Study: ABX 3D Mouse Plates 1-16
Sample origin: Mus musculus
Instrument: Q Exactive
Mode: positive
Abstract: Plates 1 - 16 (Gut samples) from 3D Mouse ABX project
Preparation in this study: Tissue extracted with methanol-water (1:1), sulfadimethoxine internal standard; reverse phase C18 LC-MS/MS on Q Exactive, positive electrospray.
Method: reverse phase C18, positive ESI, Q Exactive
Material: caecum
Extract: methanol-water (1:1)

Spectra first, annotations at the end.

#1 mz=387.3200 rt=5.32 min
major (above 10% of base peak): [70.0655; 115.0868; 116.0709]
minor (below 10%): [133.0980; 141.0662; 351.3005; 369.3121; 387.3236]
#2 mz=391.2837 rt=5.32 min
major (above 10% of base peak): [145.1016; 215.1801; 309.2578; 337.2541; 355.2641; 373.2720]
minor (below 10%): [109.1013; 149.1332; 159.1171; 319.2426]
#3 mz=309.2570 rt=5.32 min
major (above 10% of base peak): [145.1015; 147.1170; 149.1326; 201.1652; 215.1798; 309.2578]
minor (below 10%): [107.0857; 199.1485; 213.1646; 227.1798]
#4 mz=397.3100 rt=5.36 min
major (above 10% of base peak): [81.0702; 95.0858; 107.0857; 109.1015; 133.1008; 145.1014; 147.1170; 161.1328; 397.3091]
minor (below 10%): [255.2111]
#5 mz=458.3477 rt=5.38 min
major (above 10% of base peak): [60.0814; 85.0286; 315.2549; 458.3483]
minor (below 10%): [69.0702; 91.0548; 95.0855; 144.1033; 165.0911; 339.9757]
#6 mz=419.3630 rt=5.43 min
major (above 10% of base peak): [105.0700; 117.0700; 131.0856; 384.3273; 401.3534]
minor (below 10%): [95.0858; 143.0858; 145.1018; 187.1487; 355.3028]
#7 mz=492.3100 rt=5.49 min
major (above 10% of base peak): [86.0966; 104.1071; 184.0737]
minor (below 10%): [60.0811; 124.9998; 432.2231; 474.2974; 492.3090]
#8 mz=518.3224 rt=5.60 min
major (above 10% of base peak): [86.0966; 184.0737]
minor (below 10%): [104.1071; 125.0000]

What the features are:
1 (387.3200): C21H42N2O4, [M+H]+: 3-hydroxyhexadecanoyl ornithine or an isomer (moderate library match). CCCCCCCCCCCCCC(O)CC(=O)NC(CCCN)C(=O)O The isomer (3-hydroxypentadecanoyl)lysine fits about as well.
Assigned peaks: 70.0655 C4H8N+ | 115.0868 C5H11N2O+ | 116.0709 C5H10NO2+ | 133.0980 C5H13N2O2+ | 351.3005 C21H39N2O2+ (loss of 2 H2O) | 369.3121 C21H41N2O3+ (loss of H2O) | 387.3236 C21H43N2O4+ (precursor)
2 (391.2837): Putatively 12-Ketolithocholic acid (C24H38O4, [M+H]+): CC(CCC(=O)O)C1CCC2C3CCC4CC(O)CCC4(C)C3CC(=O)C12C A positional isomer or stereoisomer could give the same spectrum.
Assigned peaks: 109.1013 C8H13+ | 145.1016 C11H13+ | 149.1332 C11H17+ | 159.1171 C12H15+ | 215.1801 C16H23+ | 309.2578 C23H33+ (loss of CH6O4) | 319.2426 C24H31+ (loss of H8O4) | 337.2541 C24H33O+ (loss of 3 H2O) | 355.2641 C24H35O2+ (loss of 2 H2O)
3 (309.2570): Composition C23H33+; not identified further. Possibly formed in the source.
Assigned peaks: 107.0857 C8H11+ | 145.1015 C11H13+ | 147.1170 C11H15+ | 149.1326 C11H17+ | 199.1485 C15H19+ | 213.1646 C16H21+ (loss of C7H12) | 215.1798 C16H23+ (loss of C7H10) | 227.1798 C17H23+ (loss of C6H10) | 309.2578 C23H33+ (precursor)
4 (397.3100): Composition C27H41O2+; not identified further.
Assigned peaks: 81.0702 C6H9+ | 95.0858 C7H11+ | 107.0857 C8H11+ | 109.1015 C8H13+ | 133.1008 C10H13+ | 145.1014 C11H13+ | 147.1170 C11H15+ | 161.1328 C12H17+ | 255.2111 C19H27+ | 397.3091 C27H41O2+ (precursor)
5 (458.3477): acylcarnitine; CAR 18:1;O2; C25H47NO6; [M+H]+.
Assigned peaks: 60.0814 C3H10N+ | 69.0702 C5H9+ | 85.0286 C4H5O2+ | 91.0548 C7H7+ | 95.0855 C7H11+ | 165.0911 C10H13O2+ | 315.2549 C18H35O4+ | 458.3483 C25H48NO6+ (precursor)
6 (419.3630): Likely formula C26H46N2O2 ([M+H]+, ion C26H47N2O2+).
Assigned peaks: 95.0858 C7H11+ | 105.0700 C8H9+ | 117.0700 C9H9+ | 131.0856 C10H11+ | 143.0858 C11H11+ | 145.1018 C11H13+ | 187.1487 C14H19+ | 384.3273 C26H42NO+ (loss of H2O + NH3) | 401.3534 C26H45N2O+ (loss of H2O)
7 (492.3100): Lipid: LPC 16:2 (C24H46NO7P, [M+H]+).
Assigned peaks: 86.0966 C5H12N+ | 104.1071 C5H14NO+ | 124.9998 C2H6O4P+ | 184.0737 C5H15NO4P+ | 474.2974 C24H45NO6P+ (loss of H2O) | 492.3090 C24H47NO7P+ (precursor)
8 (518.3224): Lipid: LPC 18:3 (C26H48NO7P, [M+H]+). Double-bond position and branching are not determined.
Assigned peaks: 86.0966 C5H12N+ | 125.0000 C2H6O4P+ | 184.0737 C5H15NO4P+
